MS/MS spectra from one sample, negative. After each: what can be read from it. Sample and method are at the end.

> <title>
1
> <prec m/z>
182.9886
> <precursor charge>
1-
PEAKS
40.019,3%; 61.988,4%; 68.995,100% CF3-; 112.985,35% C2F3O2-
$$$$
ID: The ion is C3HF6O2-. Class: Organooxygen compounds. It comes off at 503 s. CE 35.

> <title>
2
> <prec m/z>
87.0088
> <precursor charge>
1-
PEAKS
41.003,100% C2HO-; 41.998,10%; 43.019,10% C2H3O-; 44.998,5% CHO2-; 87.008,56% C3H3O3- precursor
$$$$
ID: The ion is C3H3O3-. It comes off at 503 s. CE 35.

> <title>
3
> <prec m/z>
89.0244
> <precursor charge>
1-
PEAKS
41.003,20% C2HO-; 43.019,100% C2H3O-; 59.014,8% C2H3O2-; 80.045,3%; 89.024,59% C3H5O3- precursor
$$$$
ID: The ion is C3H5O3-. It comes off at 503 s. CE 35.

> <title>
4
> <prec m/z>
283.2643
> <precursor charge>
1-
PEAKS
59.013,10% C2H3O2-; 61.988,5%; 227.263,2%; 283.264,100% C18H35O2- precursor
$$$$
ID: The ion is C18H35O2-. It comes off at 504 s. CE 35.

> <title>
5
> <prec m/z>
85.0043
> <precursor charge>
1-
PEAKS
40.006,13%; 41.014,8%; 41.998,100% CNO-; 45.993,55%; 57.993,8% CNO2-;
85.004,85% C2HN2O2- precursor
$$$$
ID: The ion is C2HN2O2-. It comes off at 504 s. CE 35.

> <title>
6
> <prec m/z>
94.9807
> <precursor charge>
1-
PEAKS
40.019,14%; 41.998,4%; 49.966,4%; 67.030,23%; 68.014,6%;
76.970,100% CHO2S-; 79.957,49%; 94.980,73% CH3O3S- precursor
$$$$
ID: The ion is CH3O3S-. Possibly formed in the source. It comes off at 504 s. CE 35.

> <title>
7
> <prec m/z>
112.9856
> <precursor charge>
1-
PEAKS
40.019,3%; 68.995,100% CF3-
$$$$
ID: The ion is C2F3O2-. Class: Carboxylic acids and derivatives. Possibly formed in the source. It comes off at 505 s. CE 35.

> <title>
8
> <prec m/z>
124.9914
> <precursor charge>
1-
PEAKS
40.048,4%; 41.998,6%; 59.014,5% C2H3O2-; 61.988,29%; 79.957,100%;
81.953,16%; 81.961,3%; 94.981,20% CH3O3S-; 106.981,4%; 122.018,3%;
124.991,27% C2H5O4S- precursor
$$$$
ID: The ion is C2H5O4S-. Class: Organic sulfonic acids and derivatives. It comes off at 506 s. CE 35.

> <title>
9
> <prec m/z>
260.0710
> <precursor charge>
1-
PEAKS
61.988,2%; 79.957,100%; 80.965,15% HO3S-; 93.973,3%; 106.980,5% C2H3O3S-;
215.036,17% C7H9N3O3S-•; 260.071,18% C9H14N3O4S- precursor
$$$$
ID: Ion C9H14N3O4S-, likely [M-H]- of C9H15N3O4S; structure open. It comes off at 506 s. CE 35.

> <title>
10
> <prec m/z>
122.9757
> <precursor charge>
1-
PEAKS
59.014,14% C2H3O2-; 64.970,3%; 79.957,100%; 94.981,18% CH3O3S-; 122.975,11% C2H3O4S- precursor
$$$$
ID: Ion C2H3O4S-, likely [M-H]- of C2H4O4S; structure open. Class: Organic sulfonic acids and derivatives. It comes off at 506 s. CE 35.
Chance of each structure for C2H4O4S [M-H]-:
Sulfoacetaldehyde, O=CCS(=O)(=O)O 48%
oxirane-2-sulfonic acid, O=S(=O)(O)C1CO1 4%
not listed 48%

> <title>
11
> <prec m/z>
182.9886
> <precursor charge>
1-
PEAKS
40.019,4%; 61.988,3%; 68.995,100% CF3-; 112.985,34% C2F3O2-
$$$$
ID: The ion is C3HF6O2-. Class: Organooxygen compounds. It comes off at 507 s. CE 35.

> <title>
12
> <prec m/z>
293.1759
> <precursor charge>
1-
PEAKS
59.014,4% C2H3O2-; 61.988,11%; 71.014,16% C3H3O2-; 96.960,10%; 116.928,8%;
129.158,3%; 133.127,4%; 136.089,45% C9H12O-•; 177.092,10% C11H13O2-; 192.094,4%;
192.115,32% C12H16O2-•; 193.159,51% C13H21O-; 205.123,9% C13H17O2-; 214.913,4%; 220.146,52% C14H20O2-•;
221.154,100% C14H21O2-; 232.925,4%; 236.105,51% C13H16O4-•; 249.186,14% C16H25O2-; 274.880,6%;
283.900,4%; 293.175,12% C17H25O4- precursor
$$$$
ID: Formula only (level 4): ion C17H25O4-; adduct uncertain. It comes off at 507 s. CE 35.

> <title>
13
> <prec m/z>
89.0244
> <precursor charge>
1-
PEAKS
41.003,17% C2HO-; 41.998,2%; 43.019,100% C2H3O-; 45.993,3%; 59.014,9% C2H3O2-;
89.024,56% C3H5O3- precursor
$$$$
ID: The ion is C3H5O3-. It comes off at 508 s. CE 35.

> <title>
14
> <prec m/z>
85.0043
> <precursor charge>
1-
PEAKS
40.006,19%; 41.014,11%; 41.998,100% CNO-; 45.993,67%; 57.993,6% CNO2-;
67.087,5%; 85.004,90% C2HN2O2- precursor
$$$$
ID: The ion is C2HN2O2-. It comes off at 509 s. CE 35.

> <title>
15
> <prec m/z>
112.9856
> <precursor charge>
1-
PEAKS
40.019,3%; 68.996,100% CF3-
$$$$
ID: The ion is C2F3O2-. Class: Carboxylic acids and derivatives. Possibly formed in the source. It comes off at 510 s. CE 35.

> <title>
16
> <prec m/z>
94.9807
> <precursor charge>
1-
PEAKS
40.019,17%; 61.908,5%; 67.030,21%; 68.014,5%; 68.939,4%;
76.970,100% CHO2S-; 79.957,35%; 94.980,62% CH3O3S- precursor
$$$$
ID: The ion is CH3O3S-. Possibly formed in the source. It comes off at 510 s. CE 35.

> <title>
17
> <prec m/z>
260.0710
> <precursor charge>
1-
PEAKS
79.957,100%; 80.965,16% HO3S-; 93.973,3%; 106.981,6% C2H3O3S-; 136.007,3%;
215.037,17% C7H9N3O3S-•; 260.070,18% C9H14N3O4S- precursor
$$$$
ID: Ion C9H14N3O4S-, likely [M-H]- of C9H15N3O4S; structure open. It comes off at 511 s. CE 35.

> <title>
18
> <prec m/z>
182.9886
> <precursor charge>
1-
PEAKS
61.988,3%; 68.995,100% CF3-; 112.985,32% C2F3O2-
$$$$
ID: The ion is C3HF6O2-. Class: Organooxygen compounds. It comes off at 511 s. CE 35.

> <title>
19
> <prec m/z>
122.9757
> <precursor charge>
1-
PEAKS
44.998,2%; 59.014,14% C2H3O2-; 64.970,2%; 79.957,100%; 94.981,18% CH3O3S-;
122.975,11% C2H3O4S- precursor
$$$$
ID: Ion C2H3O4S-, likely [M-H]- of C2H4O4S; structure open. Class: Organic sulfonic acids and derivatives. It comes off at 511 s. CE 35.
Chance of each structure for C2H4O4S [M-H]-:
Sulfoacetaldehyde, O=CCS(=O)(=O)O 48%
oxirane-2-sulfonic acid, O=S(=O)(O)C1CO1 4%
not listed 48%

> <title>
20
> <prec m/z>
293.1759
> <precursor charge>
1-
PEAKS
59.013,5% C2H3O2-; 61.988,14%; 71.014,17% C3H3O2-; 91.033,3%; 96.960,5%;
109.911,3%; 116.928,6%; 136.089,39% C9H12O-•; 177.092,9% C11H13O2-; 192.115,27% C12H16O2-•;
193.159,56% C13H21O-; 205.123,7% C13H17O2-; 214.913,4%; 220.146,47% C14H20O2-•; 221.154,100% C14H21O2-;
222.944,3%; 232.924,7%; 236.105,52% C13H16O4-•; 244.862,3%; 249.185,12% C16H25O2-;
274.881,3%; 293.175,7% C17H25O4- precursor
$$$$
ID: The ion is best explained as C17H25O4-. It comes off at 512 s. CE 35.

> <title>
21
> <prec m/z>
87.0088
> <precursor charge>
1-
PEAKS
41.003,100% C2HO-; 41.998,8%; 43.019,13% C2H3O-; 45.993,8%; 79.004,7%;
87.008,55% C3H3O3- precursor
$$$$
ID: The ion is C3H3O3-. It comes off at 513 s. CE 35.

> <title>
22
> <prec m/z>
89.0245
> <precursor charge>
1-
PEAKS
41.003,21% C2HO-; 41.998,5%; 42.009,3%; 43.019,100% C2H3O-; 44.989,2%;
45.993,5%; 57.978,3%; 59.014,8% C2H3O2-; 62.899,3%; 77.979,2%;
89.024,62% C3H5O3- precursor
$$$$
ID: The ion is C3H5O3-. It comes off at 513 s. CE 35.

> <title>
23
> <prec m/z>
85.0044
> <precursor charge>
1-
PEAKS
40.006,14%; 41.014,9%; 41.998,100% CNO-; 45.993,69%; 57.993,7% CNO2-;
85.004,85% C2HN2O2- precursor
$$$$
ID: The ion is C2HN2O2-. It comes off at 514 s. CE 35.

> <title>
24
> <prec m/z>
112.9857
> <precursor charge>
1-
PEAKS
68.995,100% CF3-
$$$$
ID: The ion is C2F3O2-. Class: Carboxylic acids and derivatives. Possibly formed in the source. It comes off at 514 s. CE 35.

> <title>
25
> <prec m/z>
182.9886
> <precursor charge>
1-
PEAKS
40.019,3%; 68.995,100% CF3-; 112.985,35% C2F3O2-
$$$$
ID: The ion is C3HF6O2-. Class: Organooxygen compounds. It comes off at 516 s. CE 35.

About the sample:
Organism: Homo sapiens
Mass spectrometer: Thermo Orbitrap Fusion Lumos Tribrid
Preparation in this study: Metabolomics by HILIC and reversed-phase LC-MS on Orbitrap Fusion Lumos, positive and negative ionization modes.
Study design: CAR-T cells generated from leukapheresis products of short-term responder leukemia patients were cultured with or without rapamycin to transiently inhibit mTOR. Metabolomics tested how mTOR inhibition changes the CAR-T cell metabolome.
Treatment: untreated control
Health: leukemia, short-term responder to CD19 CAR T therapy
Material: CAR-T cells
Method: HILIC negative mode
Study: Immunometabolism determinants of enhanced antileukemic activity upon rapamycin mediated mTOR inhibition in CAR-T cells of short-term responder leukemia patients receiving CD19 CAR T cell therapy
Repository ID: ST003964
